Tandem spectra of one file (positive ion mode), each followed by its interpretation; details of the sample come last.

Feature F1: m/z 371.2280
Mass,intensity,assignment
89.060,100,C4H9O2+
90.064,6,
133.086,100,
134.093,3,
177.112,54,
178.118,4,
221.140,10,C10H21O5+ (C6H14O4 lost)
265.170,3,
283.173,5,
327.200,9,
328.199,4,
371.228,93,precursor
Annotation?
Composition C16H35O9+; not identified further. Class: Organooxygen compounds. (p = 0.99). Eluted at 2.7 min.

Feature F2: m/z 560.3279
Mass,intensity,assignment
87.045,5,C4H7O2+
89.061,10,C4H9O2+
111.045,3,
131.070,4,
133.086,17,
155.071,6,C8H11O3+
305.159,6,C14H25O7+
543.301,100,C24H47O13+ (NH3 lost)
544.305,28,
545.306,5,
560.329,80,precursor
Identity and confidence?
C24H50NO13+; most likely C24H46O13 as [M+NH4]+. No structure assigned. (p = 0.93). Eluted at 2.9 min.

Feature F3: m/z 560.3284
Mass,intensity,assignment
89.060,11,C4H9O2+
99.043,3,
133.086,7,
155.071,9,C8H11O3+
177.111,7,
305.161,5,C14H25O7+
543.302,100,C24H47O13+ (NH3 lost)
544.304,32,
545.302,5,
560.328,67,precursor
Which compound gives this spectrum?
C24H50NO13+; most likely C24H46O13 as [M+NH4]+. No structure assigned. (p = 0.93). Eluted at 3.0 min.

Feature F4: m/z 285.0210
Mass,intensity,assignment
92.050,25,C6H6N+ (C4H4ClN3O2S lost)
108.045,19,C6H6NO+ (C4H4ClN3OS lost)
130.017,7,C4H5ClN3+ (C6H5NO2S lost)
156.012,100,C6H6NO2S+ (C4H4ClN3 lost)
157.016,5,
285.020,39,precursor
Best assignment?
Neutral formula C10H9ClN4O2S ([M+H]+); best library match Sulfachloropyridazine, SMILES Nc1ccc(S(=O)(=O)Nc2ccc(Cl)nn2)cc1. Could also be Sulfaclozine (Nc1ccc(S(=O)(=O)Nc2cncc(Cl)n2)cc1). (Benzenoids > Benzene and substituted derivatives). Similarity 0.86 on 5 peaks. Eluted at 3.0 min.

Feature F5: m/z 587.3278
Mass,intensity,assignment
87.044,10,C4H7O2+
89.061,24,
99.046,5,
111.045,10,C6H7O2+
125.061,7,C7H9O2+
133.087,28,
155.072,11,C8H11O3+
177.113,15,
239.148,9,
261.134,5,C12H21O6+
305.162,10,C14H25O7+
349.185,7,
543.307,6,
587.327,100,precursor
Annotation?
Composition C26H51O14+; not identified further. Another ion of the same compound would help confirm this. (p = 0.95). Eluted at 3.0 min.

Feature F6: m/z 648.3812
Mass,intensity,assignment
87.045,8,C4H7O2+
89.062,17,
99.046,3,
125.061,6,
131.073,3,
133.086,12,
155.070,3,C8H11O3+
177.111,6,
239.150,3,C10H23O6+
305.157,4,
631.353,43,C28H55O15+ (NH3 lost)
632.354,11,
633.361,3,
648.379,100,precursor
What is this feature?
C28H58NO15+; most likely C28H54O15 as [M+NH4]+. No structure assigned. (p = 0.90). Eluted at 3.1 min.
Structure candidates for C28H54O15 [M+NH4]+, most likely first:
0.08 OCCOCCOCCOCCOCCOCCOC1COC2C(OCCOCCOCCOCCOCCO)COC12 (in silico)
0.05 O=C(O)CCCCC(=O)OCCOCCOCCOCCOCCOCCOCCOCCOCCOCCOCCO
0.87 none of these

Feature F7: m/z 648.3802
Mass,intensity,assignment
87.045,3,C4H7O2+
89.060,15,C4H9O2+
99.046,3,
111.045,3,C6H7O2+
125.062,2,
131.070,2,
133.086,16,
155.069,3,
177.115,6,
199.096,3,C10H15O4+
631.353,56,C28H55O15+ (NH3 lost)
632.357,17,
633.363,6,
648.379,100,precursor
Identity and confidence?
C28H58NO15+; most likely C28H54O15 as [M+NH4]+. No structure assigned. (p = 0.94). Eluted at 3.1 min.
Structure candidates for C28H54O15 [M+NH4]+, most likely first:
0.08 OCCOCCOCCOCCOCCOCCOC1COC2C(OCCOCCOCCOCCOCCO)COC12 (in silico)
0.05 O=C(O)CCCCC(=O)OCCOCCOCCOCCOCCOCCOCCOCCOCCOCCOCCO
0.87 none of these

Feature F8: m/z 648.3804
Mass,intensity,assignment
87.044,6,C4H7O2+
89.060,15,C4H9O2+
99.045,4,C5H7O2+
125.059,7,
133.087,11,
155.069,9,
173.085,6,C11H11NO+•
217.111,3,
243.122,3,
335.158,5,
631.354,52,C28H55O15+ (NH3 lost)
632.355,22,
633.363,6,
648.379,100,precursor
Annotation?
C28H58NO15+; most likely C28H54O15 as [M+NH4]+. No structure assigned. (p = 0.90). Eluted at 3.1 min.
Structure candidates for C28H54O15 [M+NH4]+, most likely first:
0.08 OCCOCCOCCOCCOCCOCCOC1COC2C(OCCOCCOCCOCCOCCO)COC12 (in silico)
0.05 O=C(O)CCCCC(=O)OCCOCCOCCOCCOCCOCCOCCOCCOCCOCCOCCO
0.87 none of these

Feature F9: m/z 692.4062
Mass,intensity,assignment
87.045,5,C4H7O2+
89.060,13,C4H9O2+
99.044,3,C5H7O2+
111.044,3,C6H7O2+
125.059,2,C7H9O2+
131.069,2,
133.086,14,
137.064,2,
155.072,5,
177.112,7,
675.379,36,C30H59O16+ (NH3 lost)
676.383,14,
677.382,6,
692.407,100,precursor
Identity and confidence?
C30H62NO16+; most likely C30H58O16 as [M+NH4]+. No structure assigned. (p = 0.91). Eluted at 3.2 min.
Structure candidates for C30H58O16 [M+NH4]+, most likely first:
0.08 OCCOCCOCCOCCOCCOCCOC1COC2C(OCCOCCOCCOCCOCCOCCO)COC12 (in silico)
0.04 O=C(O)CCCCC(=O)OCCOCCOCCOCCOCCOCCOCCOCCOCCOCCOCCOCCO
0.03 O=C(CCCCC(=O)OCCOCCOCCOCCOCCOCCO)OCCOCCOCCOCCOCCOCCO (in silico)
0.85 none of these

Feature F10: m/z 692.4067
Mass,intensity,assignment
83.050,1,C5H7O+
87.045,3,C4H7O2+
89.061,6,C4H9O2+
111.045,3,C6H7O2+
125.061,3,C7H9O2+
133.087,14,
137.058,2,
155.069,4,
177.113,4,
261.135,1,C12H21O6+
675.380,32,C30H59O16+ (NH3 lost)
676.383,11,
677.395,2,
692.406,100,precursor
Best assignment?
C30H62NO16+; most likely C30H58O16 as [M+NH4]+. No structure assigned. (p = 0.90). Eluted at 3.2 min.
Structure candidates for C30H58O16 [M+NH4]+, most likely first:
0.08 OCCOCCOCCOCCOCCOCCOC1COC2C(OCCOCCOCCOCCOCCOCCO)COC12 (in silico)
0.04 O=C(O)CCCCC(=O)OCCOCCOCCOCCOCCOCCOCCOCCOCCOCCOCCOCCO
0.03 O=C(CCCCC(=O)OCCOCCOCCOCCOCCOCCO)OCCOCCOCCOCCOCCOCCO (in silico)
0.85 none of these

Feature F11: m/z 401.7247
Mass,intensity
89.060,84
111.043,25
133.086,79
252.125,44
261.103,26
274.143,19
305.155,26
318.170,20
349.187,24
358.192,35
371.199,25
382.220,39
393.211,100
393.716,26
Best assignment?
Unknown. Eluted at 3.3 min.

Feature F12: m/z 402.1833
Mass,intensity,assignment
87.045,4,C4H7O2+
89.060,18,
133.087,13,
166.090,4,C9H11FN2+•
177.113,5,
188.104,6,C7H14N3O3+
205.043,2,
219.058,3,C11H8FN2O2+ (C10H17NO2 lost)
261.106,7,
305.093,2,C15H14FN2O4+ (C6H11N lost)
358.191,11,
384.174,6,C21H23FN3O3+ (H2O lost)
395.227,6,
402.183,100,precursor
Which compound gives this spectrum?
[M+H]+ of C21H24FN3O4: moxifloxacin, COc1c(N2CC3CCCNC3C2)c(F)cc2c(=O)c(C(=O)O)cn(C3CC3)c12, or an isomer much like it. Class: Quinolines and derivatives. (p = 0.97). Eluted at 3.4 min.
Structure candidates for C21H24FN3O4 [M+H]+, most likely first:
0.44 moxifloxacin, COc1c(N2CC3CCCNC3C2)c(F)cc2c(=O)c(C(=O)O)cn(C3CC3)c12
0.05 COc1cc2c(=O)c(C(=O)O)cn(C3CC3)c2c(F)c1N1CC2CCCNC2C1
0.04 COc1c(N2CCC(=CCN)CC2)c(F)cc2c(=O)c(C(=O)O)cn(C3CC3)c12
0.47 none of these

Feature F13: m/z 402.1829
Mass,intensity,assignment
89.060,11,
133.086,10,
144.079,3,
166.091,6,C9H11FN2+•
177.113,5,
188.105,4,
210.117,3,
221.139,3,
261.105,6,C14H14FN2O2+ (C7H11NO2 lost)
358.193,11,C20H25FN3O2+ (CO2 lost)
384.173,5,C21H23FN3O3+ (H2O lost)
384.235,5,
395.229,6,
402.183,100,precursor
Identity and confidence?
[M+H]+ of C21H24FN3O4: moxifloxacin, COc1c(N2CC3CCCNC3C2)c(F)cc2c(=O)c(C(=O)O)cn(C3CC3)c12, or an isomer much like it. Class: Quinolines and derivatives. (p = 0.97). Eluted at 3.4 min.
Structure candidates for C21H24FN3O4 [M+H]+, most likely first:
0.45 moxifloxacin, COc1c(N2CC3CCCNC3C2)c(F)cc2c(=O)c(C(=O)O)cn(C3CC3)c12
0.05 COc1cc2c(=O)c(C(=O)O)cn(C3CC3)c2c(F)c1N1CC2CCCNC2C1
0.04 COc1c(N2CCC(=CCN)CC2)c(F)cc2c(=O)c(C(=O)O)cn(C3CC3)c12
0.46 none of these

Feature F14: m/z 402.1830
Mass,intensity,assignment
89.060,5,
133.086,6,
166.092,3,
177.113,2,
188.104,3,C7H14N3O3+
245.073,2,C13H10FN2O2+ (C8H15NO2 lost)
260.062,2,
261.103,6,C14H14FN2O2+ (C7H11NO2 lost)
305.095,2,C15H14FN2O4+ (C6H11N lost)
358.193,11,C20H25FN3O2+ (CO2 lost)
359.196,3,
384.171,4,
395.227,3,
402.182,100,precursor
What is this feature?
[M+H]+ of C21H24FN3O4: moxifloxacin, COc1c(N2CC3CCCNC3C2)c(F)cc2c(=O)c(C(=O)O)cn(C3CC3)c12, or an isomer much like it. Class: Quinolines and derivatives. (p = 0.99). Eluted at 3.4 min.
Structure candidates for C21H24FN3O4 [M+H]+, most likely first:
0.45 moxifloxacin, COc1c(N2CC3CCCNC3C2)c(F)cc2c(=O)c(C(=O)O)cn(C3CC3)c12
0.05 COc1cc2c(=O)c(C(=O)O)cn(C3CC3)c2c(F)c1N1CC2CCCNC2C1
0.04 COc1c(N2CCC(=CCN)CC2)c(F)cc2c(=O)c(C(=O)O)cn(C3CC3)c12
0.46 none of these

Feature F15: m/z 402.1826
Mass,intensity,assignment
89.060,4,
133.087,3,
217.079,2,C12H10FN2O+ (C9H15NO3 lost)
231.094,2,C13H12FN2O+ (C8H13NO3 lost)
245.071,2,
260.059,2,C13H9FN2O3+•
261.104,6,C14H14FN2O2+ (C7H11NO2 lost)
305.093,2,
327.175,2,C19H22FN3O+•
343.169,2,C19H22FN3O2+•
358.192,11,C20H25FN3O2+ (CO2 lost)
359.198,3,
384.173,6,C21H23FN3O3+ (H2O lost)
402.183,100,precursor
Which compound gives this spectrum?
Tentative: moxifloxacin (C21H24FN3O4, [M+H]+), O=c1c(C(=O)O)cn(C2CC2)c2c(OC)c(N3CC4CCCNC4C3)c(F)cc12, or a close isomer. Compound class: Quinolines and derivatives. Eluted at 3.4 min.

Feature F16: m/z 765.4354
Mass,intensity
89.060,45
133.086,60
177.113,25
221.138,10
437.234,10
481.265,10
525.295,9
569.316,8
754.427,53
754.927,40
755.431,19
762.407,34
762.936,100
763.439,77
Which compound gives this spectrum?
No confident match or formula. Eluted at 3.7 min.

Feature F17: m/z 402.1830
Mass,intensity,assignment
89.060,2,
133.088,2,
177.113,1,
260.060,5,C13H9FN2O3+•
298.111,1,
313.163,1,
341.156,3,
342.122,1,
342.159,1,
364.167,4,
382.178,2,C21H24N3O4+ (HF lost)
384.172,18,C21H23FN3O3+ (H2O lost)
385.175,5,
402.183,100,precursor
Best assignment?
Composition C21H25FN3O4+; not identified further. Class: Quinolines and derivatives. (p = 1.00). Eluted at 3.8 min.

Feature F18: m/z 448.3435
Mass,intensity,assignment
128.071,4,C6H10NO2+
428.316,4,
430.333,100,C27H44NO3+ (H2O lost)
431.335,30,
432.335,6,
448.341,16,precursor
What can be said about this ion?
Composition C27H46NO4+; not identified further. Class: Steroids and steroid derivatives. (p = 1.00). Eluted at 3.9 min.

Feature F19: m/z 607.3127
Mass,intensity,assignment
89.060,6,
124.076,7,C7H10NO+
133.085,8,
177.113,5,
180.102,24,C10H14NO2+
287.143,5,C21H19O+
301.153,22,
303.171,13,C17H23N2O3+
315.137,19,C17H19N2O4+
316.140,7,
317.151,100,C17H21N2O4+
318.154,15,
482.229,7,C26H32N3O6+ (C7H11NO lost)
607.312,19,
What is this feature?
C33H43N4O7+; most likely C33H42N4O7 as [M+H]+. No structure assigned. Class: Tetrapyrroles and derivatives. (p = 0.95). Eluted at 4.0 min.
Structure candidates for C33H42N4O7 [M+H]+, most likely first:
0.08 C=CC1=C(C)C(Cc2[nH]c(Cc3[nH]c(C=C4NC(=O)C(C)C4CC)c(C)c3CCC(=O)O)c(CC(O)C(=O)O)c2C)NC1=O
0.04 C=CC1=C(C)C(Cc2[nH]c(Cc3[nH]c(C=C4NC(=O)C(C)C4CCO)c(C)c3CCC(=O)O)c(CCC(=O)O)c2C)NC1=O
0.04 C=CC1=C(C)C(Cc2[nH]c(Cc3[nH]c(C=C4NC(=O)C(C)C4C(C)O)c(C)c3CCC(=O)O)c(CCC(=O)O)c2C)NC1=O
0.03 CC=C1C(=O)NC(Cc2[nH]c(Cc3[nH]c(C=C4NC(=O)C(C)C4CC)c(C)c3CCC(=O)O)c(CCC(=O)O)c2C)C1=CO
0.81 none of these

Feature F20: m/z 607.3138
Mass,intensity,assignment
180.104,22,C10H14NO2+
285.120,3,
287.140,6,C16H19N2O3+
289.157,5,C16H21N2O3+
299.141,5,C17H19N2O3+
301.155,11,C17H21N2O3+
303.171,17,C17H23N2O3+
304.177,3,
315.135,12,C17H19N2O4+
317.149,100,C17H21N2O4+
318.153,14,
319.153,6,
482.229,5,C26H32N3O6+ (C7H11NO lost)
607.313,21,precursor
Identity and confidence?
C33H43N4O7+; most likely C33H42N4O7 as [M+H]+. No structure assigned. Class: Tetrapyrroles and derivatives. (p = 0.95). Eluted at 4.0 min.
Structure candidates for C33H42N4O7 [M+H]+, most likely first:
0.08 C=CC1=C(C)C(Cc2[nH]c(Cc3[nH]c(C=C4NC(=O)C(C)C4CC)c(C)c3CCC(=O)O)c(CC(O)C(=O)O)c2C)NC1=O
0.04 C=CC1=C(C)C(Cc2[nH]c(Cc3[nH]c(C=C4NC(=O)C(C)C4CCO)c(C)c3CCC(=O)O)c(CCC(=O)O)c2C)NC1=O
0.04 C=CC1=C(C)C(Cc2[nH]c(Cc3[nH]c(C=C4NC(=O)C(C)C4C(C)O)c(C)c3CCC(=O)O)c(CCC(=O)O)c2C)NC1=O
0.03 CC=C1C(=O)NC(Cc2[nH]c(Cc3[nH]c(C=C4NC(=O)C(C)C4CC)c(C)c3CCC(=O)O)c(CCC(=O)O)c2C)C1=CO
0.81 none of these

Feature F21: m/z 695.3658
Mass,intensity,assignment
180.100,10,
208.103,9,C6H15FN5S+
220.095,9,C8H10N7O+
252.124,18,C14H19FNS+
280.120,100,C15H14N5O+
281.118,27,C11H17N6OS+
343.164,27,C20H24FN2S+
403.206,9,
405.202,20,
406.194,12,
407.217,26,
408.240,11,C21H28N8O+•
616.404,10,
622.025,12,
Annotation?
Ion C39H48FN8OS+; neutral C39H47FN8OS, RDBE 20; structure open. Eluted at 4.3 min.

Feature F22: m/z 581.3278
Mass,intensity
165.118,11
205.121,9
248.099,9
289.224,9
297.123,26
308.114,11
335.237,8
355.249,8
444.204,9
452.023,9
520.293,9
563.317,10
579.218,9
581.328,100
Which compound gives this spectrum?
Not annotated. Eluted at 5.0 min.

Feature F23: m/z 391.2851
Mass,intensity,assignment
145.101,13,C11H13+
199.149,6,C15H19+ (C9H20O4 lost)
201.164,7,C15H21+ (C9H18O4 lost)
213.163,6,
215.179,6,C16H23+ (C8H16O4 lost)
227.181,8,C17H23+ (C7H16O4 lost)
309.258,54,C23H33+ (CH6O4 lost)
310.265,12,C23H34+•
337.254,23,C24H33O+ (3 H2O lost)
355.263,74,C24H35O2+ (2 H2O lost)
356.268,21,
373.274,100,C24H37O3+ (H2O lost)
374.276,19,
391.286,29,precursor
Which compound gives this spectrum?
Putatively 12-Ketolithocholic acid (C24H38O4, [M+H]+): CC(CCC(=O)O)C1CCC2C3CCC4CC(O)CCC4(C)C3CC(=O)C12C. Class: Lipids and lipid-like molecules > Steroids and steroid derivatives. Eluted at 5.2 min.

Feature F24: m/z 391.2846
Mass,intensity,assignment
145.102,14,C11H13+
149.133,8,C11H17+
213.165,7,C16H21+ (C8H18O4 lost)
215.180,7,C16H23+ (C8H16O4 lost)
245.152,6,
309.257,64,C23H33+ (CH6O4 lost)
310.263,14,
337.252,25,
338.256,5,
355.264,100,C24H35O2+ (2 H2O lost)
356.264,17,
373.274,99,C24H37O3+ (H2O lost)
374.278,29,
391.285,21,precursor
Identity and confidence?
Level 2: 12-Ketolithocholic acid | C24H38O4 | [M+H]+ | CC(CCC(=O)O)C1CCC2C3CCC4CC(O)CCC4(C)C3CC(=O)C12C Stereochemistry is not determined. (Lipids and lipid-like molecules / Steroids and steroid derivatives). Eluted at 5.2 min.

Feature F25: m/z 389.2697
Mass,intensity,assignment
145.101,5,C11H13+
147.117,10,C11H15+
161.133,4,C12H17+
199.148,5,C15H19+ (C9H18O4 lost)
213.164,5,C16H21+ (C8H16O4 lost)
307.242,5,C23H31+ (CH6O4 lost)
325.253,32,C23H33O+ (CH2O2 + H2O lost)
326.253,7,
353.248,15,C24H33O2+ (2 H2O lost)
354.245,7,
371.259,100,C24H35O3+ (H2O lost)
372.260,24,
373.270,5,
389.269,6,precursor
Best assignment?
Composition C24H37O4+; not identified further. Class: Steroids and steroid derivatives. (p = 1.00). Eluted at 5.2 min.

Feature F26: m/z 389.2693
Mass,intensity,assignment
145.102,6,C11H13+
147.117,11,C11H15+
159.119,4,
213.164,4,
307.240,6,
325.253,39,C23H33O+ (CH2O2 + H2O lost)
326.259,7,
335.239,6,C24H31O+ (3 H2O lost)
353.248,21,C24H33O2+ (2 H2O lost)
354.252,3,
371.258,100,C24H35O3+ (H2O lost)
372.262,21,
373.265,4,
389.268,9,precursor
Annotation?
Composition C24H37O4+; not identified further. Class: Steroids and steroid derivatives. (p = 1.00). Eluted at 5.3 min.

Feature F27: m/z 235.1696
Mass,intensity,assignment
95.052,2,
110.072,1,
123.046,3,
139.114,1,
147.114,1,
151.085,1,
179.108,11,C11H15O2+ (C4H8 lost)
235.171,100,precursor
Best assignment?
C15H23O2+; most likely C15H22O2 as [M+H]+. No structure assigned. (p = 0.91). Eluted at 6.0 min.
Structure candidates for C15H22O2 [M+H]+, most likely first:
0.12 CCc1ccc(C(=O)OC(CC)C(C)C)cc1
0.05 heptyl 2-methylbenzoate, CCCCCCCOC(=O)c1ccccc1C
0.04 3,5-Di-tert-butylsalicylaldehyde, CC(C)(C)c1cc(C=O)c(O)c(C(C)(C)C)c1
0.79 none of these

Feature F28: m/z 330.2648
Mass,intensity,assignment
76.041,94,C2H6NO2+
83.087,6,C6H11+
97.063,4,
97.103,5,
109.102,5,C8H13+
111.117,5,C8H15+
121.102,7,C9H13+
219.212,19,C16H27+ (C2H9NO4 lost)
220.216,4,
237.218,9,
238.227,9,
312.255,100,C18H34NO3+ (H2O lost)
313.255,16,
330.265,30,precursor
Identity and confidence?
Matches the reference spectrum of 3-hydroxyhexadecanoyl glycine. Formula C18H35NO4, ion [M+H]+, structure CCCCCCCCCCCCCC(O)CC(=O)NCC(=O)O. Chain isomers are possible. (Organic acids and derivatives > Carboxylic acids and derivatives). Eluted at 6.1 min.

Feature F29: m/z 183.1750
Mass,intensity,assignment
81.072,64,
83.087,36,
84.091,19,
85.102,65,C6H13+ (C6H10O lost)
86.108,17,
95.086,100,C7H11+ (C5H12O lost)
97.101,22,C7H13+ (C5H10O lost)
109.101,92,C8H13+ (C4H10O lost)
123.118,30,C9H15+ (C3H8O lost)
141.957,26,
159.968,48,
161.968,13,
165.162,18,
183.172,42,
What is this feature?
Composition C12H23O+; not identified further. Another ion of the same compound would help confirm this. (p = 0.97). Eluted at 6.3 min.

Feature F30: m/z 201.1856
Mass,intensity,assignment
81.070,4,C6H9+ (C6H16O2 lost)
83.050,3,C5H7O+ (C7H18O lost)
83.086,6,C6H11+ (C6H14O2 lost)
85.101,2,C6H13+ (C6H12O2 lost)
89.061,16,
95.087,3,C7H11+ (C5H14O2 lost)
97.066,3,
97.102,3,C7H13+ (C5H12O2 lost)
101.060,3,C5H9O2+ (C7H16 lost)
103.076,18,C5H11O2+ (C7H14 lost)
117.091,6,C6H13O2+ (C6H12 lost)
131.107,4,C7H15O2+ (C5H10 lost)
163.148,3,
201.186,100,precursor
What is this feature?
Composition C12H25O2+; not identified further. Class: Fatty Acyls. (p = 1.00). Eluted at 6.3 min.

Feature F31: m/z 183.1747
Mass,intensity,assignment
81.070,45,C6H9+ (C6H14O lost)
82.072,10,
83.086,39,C6H11+ (C6H12O lost)
85.101,96,C6H13+ (C6H10O lost)
86.106,5,
95.086,100,C7H11+ (C5H12O lost)
97.103,13,
97.969,5,
109.102,47,C8H13+ (C4H10O lost)
113.964,8,
123.117,17,C9H15+ (C3H8O lost)
159.969,26,
165.166,16,
183.173,22,precursor
What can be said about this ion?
Composition C12H23O+; not identified further. (p = 1.00). Eluted at 6.3 min.

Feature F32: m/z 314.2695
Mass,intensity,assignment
86.097,52,C5H12N+
132.102,100,C6H14NO2+ (C12H22O lost)
133.105,10,
183.176,3,
268.268,6,
314.270,18,precursor
What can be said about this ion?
C18H36NO3+; most likely C18H35NO3 as [M+H]+. No structure assigned. Class: Carboxylic acids and derivatives. (p = 0.98). Eluted at 6.4 min.
Structure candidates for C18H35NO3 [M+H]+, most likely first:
0.30 2-(dodecanoylamino)-4-methylpentanoic acid, CCCCCCCCCCCC(=O)NC(CC(C)C)C(=O)O
0.70 none of these

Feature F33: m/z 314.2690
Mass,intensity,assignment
81.072,4,
83.086,5,C6H11+
86.096,62,C5H12N+
109.101,3,
132.103,100,C6H14NO2+ (C12H22O lost)
133.106,12,
268.269,5,
269.267,3,
280.237,4,
296.259,8,C18H34NO2+ (H2O lost)
314.269,9,precursor
Best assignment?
C18H36NO3+; most likely C18H35NO3 as [M+H]+. No structure assigned. Class: Carboxylic acids and derivatives. (p = 0.96). Eluted at 6.4 min.
Structure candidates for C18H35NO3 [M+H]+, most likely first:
0.30 2-(dodecanoylamino)-4-methylpentanoic acid, CCCCCCCCCCCC(=O)NC(CC(C)C)C(=O)O
0.70 none of these

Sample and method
Source: Homo sapiens
Mass spectrometer: maXis
Study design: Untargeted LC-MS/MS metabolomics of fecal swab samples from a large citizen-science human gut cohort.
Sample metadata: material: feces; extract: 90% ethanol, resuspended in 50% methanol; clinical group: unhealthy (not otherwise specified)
Data set: AmericanGut3K dataset
Tags: Fecal
